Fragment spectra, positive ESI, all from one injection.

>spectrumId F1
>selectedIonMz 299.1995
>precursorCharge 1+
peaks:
m/z: 67.0545 Int.: 120 <C5H7+>
m/z: 79.0543 Int.: 160 <C6H7+>
m/z: 81.0699 Int.: 183 <C6H9+>
m/z: 87.0440 Int.: 139 <C4H7O2+>
m/z: 89.0597 Int.: 169
m/z: 91.0542 Int.: 226 <C7H7+>
m/z: 93.0699 Int.: 260 <C7H9+>
m/z: 95.0854 Int.: 233 <C7H11+>
m/z: 105.0698 Int.: 195 <C8H9+>
m/z: 107.0855 Int.: 128 <C8H11+>
m/z: 117.0697 Int.: 228 <C9H9+>
m/z: 119.0856 Int.: 193 <C9H11+>
m/z: 121.1011 Int.: 105 <C9H13+>
m/z: 129.0699 Int.: 325 <C10H9+>
m/z: 131.0857 Int.: 188 <C10H11+>
m/z: 133.0860 Int.: 113
m/z: 133.1011 Int.: 185 <C10H13+>
m/z: 141.0698 Int.: 91 <C11H9+>
m/z: 143.0855 Int.: 295 <C11H11+>
m/z: 145.1009 Int.: 161 <C11H13+>
m/z: 155.0856 Int.: 109 <C12H11+>
m/z: 157.1013 Int.: 265 <C12H13+>
m/z: 159.1168 Int.: 98 <C12H15+>
m/z: 169.1014 Int.: 130 <C13H13+>
m/z: 171.1166 Int.: 275 <C13H15+>
m/z: 181.1010 Int.: 85 <C14H13+>
m/z: 183.1166 Int.: 170 <C14H15+>
m/z: 185.1322 Int.: 161 <C14H17+>
m/z: 197.1319 Int.: 151 <C15H17+>
m/z: 199.1478 Int.: 79 <C15H19+>
m/z: 221.1331 Int.: 80 <C17H17+ (loss of C3H10O2)>
m/z: 239.1798 Int.: 110 <C18H23+ (loss of C2H4O2)>
m/z: 263.1795 Int.: 143 <C20H23+ (loss of 2 H2O)>
m/z: 281.1895 Int.: 219 <C20H25O+ (loss of H2O)>
m/z: 283.1749 Int.: 97
m/z: 299.2000 Int.: 999 <precursor>
Result: The ion is C20H27O2+. (p = 1.00). Eluted at 3.5 min.

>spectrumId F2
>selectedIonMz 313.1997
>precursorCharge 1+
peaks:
m/z: 67.0545 Int.: 33
m/z: 69.0701 Int.: 30
m/z: 81.0699 Int.: 75 <C6H9+>
m/z: 93.0699 Int.: 37
m/z: 95.0854 Int.: 43 <C7H11+>
m/z: 107.0854 Int.: 32
m/z: 109.0647 Int.: 28
m/z: 111.0440 Int.: 136 <C6H7O2+>
m/z: 119.0856 Int.: 27
m/z: 121.1011 Int.: 43 <C9H13+>
m/z: 125.0598 Int.: 38
m/z: 131.0855 Int.: 28
m/z: 133.1010 Int.: 41 <C10H13+>
m/z: 135.0803 Int.: 29
m/z: 135.1168 Int.: 57 <C10H15+>
m/z: 137.0596 Int.: 999 <C8H9O2+>
m/z: 138.0628 Int.: 40
m/z: 143.0859 Int.: 29
m/z: 147.1167 Int.: 63 <C11H15+>
m/z: 149.0963 Int.: 51 <C10H13O+>
m/z: 157.1014 Int.: 33
m/z: 161.0959 Int.: 54 <C11H13O+>
m/z: 163.1117 Int.: 29
m/z: 165.0910 Int.: 31
m/z: 171.1170 Int.: 32
m/z: 175.1118 Int.: 43
m/z: 179.1062 Int.: 37
m/z: 203.1794 Int.: 94 <C15H23+>
m/z: 213.1635 Int.: 35
m/z: 221.1901 Int.: 43 <C15H25O+ (loss of C2H4O4)>
m/z: 231.1741 Int.: 146 <C16H23O+ (loss of CH6O4)>
m/z: 241.1590 Int.: 28
m/z: 249.1845 Int.: 174 <C16H25O2+ (loss of CH2O2 + H2O)>
m/z: 277.1792 Int.: 686 <C17H25O3+ (loss of 2 H2O)>
m/z: 278.1832 Int.: 58
m/z: 295.1898 Int.: 259 <C17H27O4+ (loss of H2O)>
Result: The ion is C17H29O5+. (p = 0.99). Eluted at 3.5 min.

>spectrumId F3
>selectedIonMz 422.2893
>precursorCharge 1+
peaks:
m/z: 57.0340 Int.: 160 <C3H5O+>
m/z: 67.0545 Int.: 185 <C5H7+>
m/z: 69.0702 Int.: 170 <C5H9+>
m/z: 71.0494 Int.: 234 <C4H7O+>
m/z: 79.0544 Int.: 318 <C6H7+>
m/z: 81.0336 Int.: 344 <C5H5O+>
m/z: 81.0700 Int.: 250 <C6H9+>
m/z: 91.0541 Int.: 336 <C7H7+>
m/z: 93.0699 Int.: 269 <C7H9+>
m/z: 95.0491 Int.: 128 <C6H7O+>
m/z: 95.0855 Int.: 243 <C7H11+>
m/z: 105.0699 Int.: 331 <C8H9+>
m/z: 107.0491 Int.: 272 <C7H7O+>
m/z: 107.0852 Int.: 125 <C8H11+>
m/z: 109.0648 Int.: 999 <C7H9O+>
m/z: 115.0753 Int.: 163 <C6H11O2+>
m/z: 117.0699 Int.: 303 <C9H9+>
m/z: 119.0855 Int.: 239 <C9H11+>
m/z: 121.0647 Int.: 134 <C8H9O+>
m/z: 129.0699 Int.: 230 <C10H9+>
m/z: 131.0855 Int.: 356 <C10H11+>
m/z: 133.0645 Int.: 155 <C9H9O+>
m/z: 133.1010 Int.: 131 <C10H13+>
m/z: 135.0804 Int.: 226 <C9H11O+>
m/z: 141.0697 Int.: 126 <C11H9+>
m/z: 141.0910 Int.: 356 <C8H13O2+>
m/z: 143.0855 Int.: 245 <C11H11+>
m/z: 145.1011 Int.: 180 <C11H13+>
m/z: 147.0803 Int.: 185 <C10H11O+>
m/z: 149.0961 Int.: 160 <C10H13O+>
m/z: 157.1013 Int.: 151 <C12H13+>
m/z: 161.0960 Int.: 172 <C11H13O+>
m/z: 167.1066 Int.: 374 <C10H15O2+>
m/z: 169.1012 Int.: 151 <C13H13+>
m/z: 255.0829 Int.: 130
m/z: 341.2115 Int.: 136 <C22H29O3+ (loss of C2H11NO2)>
Result: The ion is C24H40NO5+. (p = 0.98). Eluted at 3.5 min.

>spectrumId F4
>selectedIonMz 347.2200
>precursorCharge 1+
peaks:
m/z: 67.0545 Int.: 426 <C5H7+>
m/z: 79.0544 Int.: 509 <C6H7+>
m/z: 81.0700 Int.: 760 <C6H9+>
m/z: 91.0541 Int.: 462 <C7H7+>
m/z: 93.0699 Int.: 603 <C7H9+>
m/z: 95.0854 Int.: 532 <C7H11+>
m/z: 101.0597 Int.: 463 <C5H9O2+>
m/z: 105.0698 Int.: 528 <C8H9+>
m/z: 107.0856 Int.: 334 <C8H11+>
m/z: 109.0648 Int.: 330 <C7H9O+>
m/z: 117.0698 Int.: 488 <C9H9+>
m/z: 119.0855 Int.: 663 <C9H11+>
m/z: 121.0648 Int.: 420 <C8H9O+>
m/z: 129.0699 Int.: 455 <C10H9+>
m/z: 131.0855 Int.: 658 <C10H11+>
m/z: 133.1012 Int.: 492 <C10H13+>
m/z: 143.0855 Int.: 328 <C11H11+>
m/z: 145.1013 Int.: 571 <C11H13+>
m/z: 155.0854 Int.: 316 <C12H11+>
m/z: 157.1013 Int.: 431 <C12H13+>
m/z: 159.1168 Int.: 520 <C12H15+>
m/z: 169.1012 Int.: 395 <C13H13+>
m/z: 171.1166 Int.: 468 <C13H15+>
m/z: 181.1009 Int.: 322 <C14H13+>
m/z: 183.1171 Int.: 363 <C14H15+>
m/z: 185.1327 Int.: 406 <C14H17+>
m/z: 195.1167 Int.: 343
m/z: 199.1118 Int.: 305 <C14H15O+>
m/z: 201.1274 Int.: 383 <C14H17O+>
m/z: 213.1273 Int.: 460 <C15H17O+>
m/z: 243.1740 Int.: 480 <C17H23O+>
m/z: 275.2003 Int.: 314 <C18H27O2+ (loss of C3H4O2)>
m/z: 279.1736 Int.: 420 <C20H23O+ (loss of CH8O3)>
m/z: 297.1840 Int.: 999 <C20H25O2+ (loss of CH6O2)>
m/z: 329.2097 Int.: 451 <C21H29O3+ (loss of H2O)>
m/z: 347.2214 Int.: 419 <precursor>
Result: The ion is C21H31O4+. (p = 1.00). Eluted at 3.6 min.

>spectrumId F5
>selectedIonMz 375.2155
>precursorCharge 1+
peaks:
m/z: 67.0545 Int.: 192 <C5H7+>
m/z: 79.0543 Int.: 252 <C6H7+>
m/z: 81.0336 Int.: 108 <C5H5O+>
m/z: 81.0700 Int.: 265 <C6H9+>
m/z: 91.0542 Int.: 270 <C7H7+>
m/z: 93.0699 Int.: 353 <C7H9+>
m/z: 95.0855 Int.: 329 <C7H11+>
m/z: 105.0699 Int.: 282 <C8H9+>
m/z: 107.0491 Int.: 141 <C7H7O+>
m/z: 107.0855 Int.: 226 <C8H11+>
m/z: 117.0699 Int.: 207 <C9H9+>
m/z: 119.0855 Int.: 311 <C9H11+>
m/z: 121.0647 Int.: 230 <C8H9O+>
m/z: 121.1012 Int.: 134 <C9H13+>
m/z: 123.0803 Int.: 135 <C8H11O+>
m/z: 129.0699 Int.: 184 <C10H9+>
m/z: 131.0855 Int.: 257 <C10H11+>
m/z: 133.1011 Int.: 189 <C10H13+>
m/z: 135.0803 Int.: 163 <C9H11O+>
m/z: 141.0700 Int.: 108 <C11H9+>
m/z: 143.0855 Int.: 206 <C11H11+>
m/z: 145.1011 Int.: 193 <C11H13+>
m/z: 147.0802 Int.: 200 <C10H11O+>
m/z: 147.1166 Int.: 116 <C11H15+>
m/z: 149.0964 Int.: 120 <C10H13O+>
m/z: 157.1011 Int.: 159 <C12H13+>
m/z: 159.1169 Int.: 121 <C12H15+>
m/z: 161.0964 Int.: 160 <C11H13O+>
m/z: 169.1014 Int.: 157 <C13H13+>
m/z: 171.1167 Int.: 142 <C13H15+>
m/z: 181.1005 Int.: 106 <C14H13+>
m/z: 183.1171 Int.: 131 <C14H15+>
m/z: 185.0958 Int.: 122 <C13H13O+>
m/z: 245.1145 Int.: 114
m/z: 339.2322 Int.: 143
m/z: 375.2146 Int.: 999 <precursor>
Result: The ion is C22H31O5+. (p = 1.00). Eluted at 3.6 min.

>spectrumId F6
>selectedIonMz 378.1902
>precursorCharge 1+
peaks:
m/z: 67.0545 Int.: 386 <C5H7+>
m/z: 71.0494 Int.: 210 <C4H7O+>
m/z: 79.0544 Int.: 468 <C6H7+>
m/z: 81.0700 Int.: 544 <C6H9+>
m/z: 85.0650 Int.: 300 <C5H9O+>
m/z: 91.0543 Int.: 317 <C7H7+>
m/z: 93.0699 Int.: 603 <C7H9+>
m/z: 95.0490 Int.: 214 <C6H7O+>
m/z: 95.0856 Int.: 297 <C7H11+>
m/z: 97.0649 Int.: 192 <C6H9O+>
m/z: 101.0596 Int.: 250 <C5H9O2+>
m/z: 105.0698 Int.: 334 <C8H9+>
m/z: 107.0491 Int.: 267 <C7H7O+>
m/z: 107.0855 Int.: 269 <C8H11+>
m/z: 109.0647 Int.: 448 <C7H9O+>
m/z: 117.0697 Int.: 355 <C9H9+>
m/z: 119.0852 Int.: 238 <C9H11+>
m/z: 121.0649 Int.: 296 <C8H9O+>
m/z: 131.0855 Int.: 325 <C10H11+>
m/z: 133.1013 Int.: 193 <C10H13+>
m/z: 135.0804 Int.: 258 <C9H11O+>
m/z: 143.0854 Int.: 231 <C11H11+>
m/z: 147.0803 Int.: 186 <C10H11O+>
m/z: 149.0962 Int.: 241 <C10H13O+>
m/z: 192.1024 Int.: 207 <C11H14NO2+>
m/z: 202.0859 Int.: 393 <C12H12NO2+>
m/z: 209.0828 Int.: 255
m/z: 215.0938 Int.: 534 <C13H13NO2+•>
m/z: 236.1065 Int.: 205
m/z: 264.1015 Int.: 726 <C17H14NO2+>
m/z: 282.1117 Int.: 421 <C17H16NO3+ (loss of C3H12O3)>
m/z: 296.1274 Int.: 999 <C18H18NO3+ (loss of C2H10O3)>
m/z: 314.1380 Int.: 755 <C18H20NO4+ (loss of C2H8O2)>
m/z: 332.1499 Int.: 253 <C18H22NO5+ (loss of C2H6O)>
m/z: 342.1703 Int.: 792 <C20H24NO4+ (loss of 2 H2O)>
m/z: 360.1830 Int.: 238
Result: The ion is C20H28NO6+. (p = 1.00). Eluted at 3.6 min.
Structure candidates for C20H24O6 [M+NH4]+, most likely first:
28% Triptolide, CC(C)C12OC1C1OC13C1(C)CCC4=C(COC4=O)C1CC1OC13C2O
72% something else

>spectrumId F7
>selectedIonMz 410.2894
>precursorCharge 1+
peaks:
m/z: 67.0545 Int.: 537 <C5H7+>
m/z: 69.0702 Int.: 422 <C5H9+>
m/z: 79.0543 Int.: 724 <C6H7+>
m/z: 81.0700 Int.: 983 <C6H9+>
m/z: 91.0542 Int.: 787 <C7H7+>
m/z: 93.0699 Int.: 999 <C7H9+>
m/z: 95.0855 Int.: 526 <C7H11+>
m/z: 105.0698 Int.: 989 <C8H9+>
m/z: 107.0855 Int.: 502 <C8H11+>
m/z: 109.0648 Int.: 377 <C7H9O+>
m/z: 117.0697 Int.: 939 <C9H9+>
m/z: 119.0856 Int.: 851 <C9H11+>
m/z: 121.0649 Int.: 383 <C8H9O+>
m/z: 121.1013 Int.: 369 <C9H13+>
m/z: 129.0697 Int.: 668 <C10H9+>
m/z: 131.0856 Int.: 935 <C10H11+>
m/z: 133.1012 Int.: 682 <C10H13+>
m/z: 135.0806 Int.: 497 <C9H11O+>
m/z: 141.0696 Int.: 338 <C11H9+>
m/z: 143.0855 Int.: 622 <C11H11+>
m/z: 145.1011 Int.: 696 <C11H13+>
m/z: 147.1169 Int.: 386 <C11H15+>
m/z: 149.0957 Int.: 316 <C10H13O+>
m/z: 155.0852 Int.: 498 <C12H11+>
m/z: 157.1013 Int.: 492 <C12H13+>
m/z: 159.1171 Int.: 523 <C12H15+>
m/z: 161.1322 Int.: 351 <C12H17+>
m/z: 169.1013 Int.: 627 <C13H13+>
m/z: 171.1168 Int.: 502 <C13H15+>
m/z: 173.1322 Int.: 316 <C13H17+>
m/z: 181.1007 Int.: 409 <C14H13+>
m/z: 183.1168 Int.: 528 <C14H15+>
m/z: 185.1327 Int.: 375 <C14H17+>
m/z: 197.1325 Int.: 531 <C15H17+>
m/z: 211.1483 Int.: 345 <C16H19+>
m/z: 339.2312 Int.: 314 <C23H31O2+ (loss of H9NO3)>
Result: The ion is C23H40NO5+. (p = 1.00). Eluted at 3.6 min.

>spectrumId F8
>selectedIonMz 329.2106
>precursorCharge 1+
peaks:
m/z: 67.0546 Int.: 259 <C5H7+>
m/z: 73.0287 Int.: 496 <C3H5O2+>
m/z: 79.0545 Int.: 306 <C6H7+>
m/z: 81.0698 Int.: 330 <C6H9+>
m/z: 89.0597 Int.: 999
m/z: 91.0542 Int.: 292 <C7H7+>
m/z: 93.0697 Int.: 429 <C7H9+>
m/z: 105.0702 Int.: 302 <C8H9+>
m/z: 109.0648 Int.: 254 <C7H9O+>
m/z: 117.0698 Int.: 314 <C9H9+>
m/z: 119.0854 Int.: 383 <C9H11+>
m/z: 129.0697 Int.: 378 <C10H9+>
m/z: 131.0859 Int.: 450 <C10H11+>
m/z: 133.0858 Int.: 581
m/z: 133.1011 Int.: 235 <C10H13+>
m/z: 135.0809 Int.: 297 <C9H11O+>
m/z: 143.0849 Int.: 329 <C11H11+>
m/z: 145.1010 Int.: 287 <C11H13+>
m/z: 157.1017 Int.: 315 <C12H13+>
m/z: 159.1167 Int.: 276 <C12H15+>
m/z: 169.1012 Int.: 334 <C13H13+>
m/z: 181.1017 Int.: 333 <C14H13+>
m/z: 185.1326 Int.: 241 <C14H17+>
m/z: 195.1169 Int.: 305 <C15H15+>
m/z: 197.1326 Int.: 234 <C15H17+>
m/z: 199.1122 Int.: 320 <C14H15O+>
m/z: 209.1322 Int.: 249 <C16H17+>
m/z: 213.1272 Int.: 340 <C15H17O+>
m/z: 237.1637 Int.: 256 <C18H21+ (loss of C3H8O3)>
m/z: 251.1792 Int.: 232 <C19H23+ (loss of C2H6O3)>
m/z: 269.1899 Int.: 242 <C19H25O+ (loss of C2H4O2)>
m/z: 279.1738 Int.: 549 <C20H23O+ (loss of CH6O2)>
m/z: 283.1754 Int.: 302
m/z: 297.1839 Int.: 939 <C20H25O2+ (loss of CH4O)>
m/z: 311.1998 Int.: 250 <C21H27O2+ (loss of H2O)>
m/z: 329.2110 Int.: 863 <precursor>
Result: The ion is C21H29O3+. (p = 1.00) Co-elutes with F4, which gives this ion as a fragment: possibly formed in the source. Eluted at 3.6 min.

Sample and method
Source given for the study: environmental samples
Mass spectrometer: Q Exactive
Preparation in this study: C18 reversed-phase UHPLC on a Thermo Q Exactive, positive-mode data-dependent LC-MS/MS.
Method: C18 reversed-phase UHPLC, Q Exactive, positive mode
Dataset: EMP 500 Metabolomics
Keywords: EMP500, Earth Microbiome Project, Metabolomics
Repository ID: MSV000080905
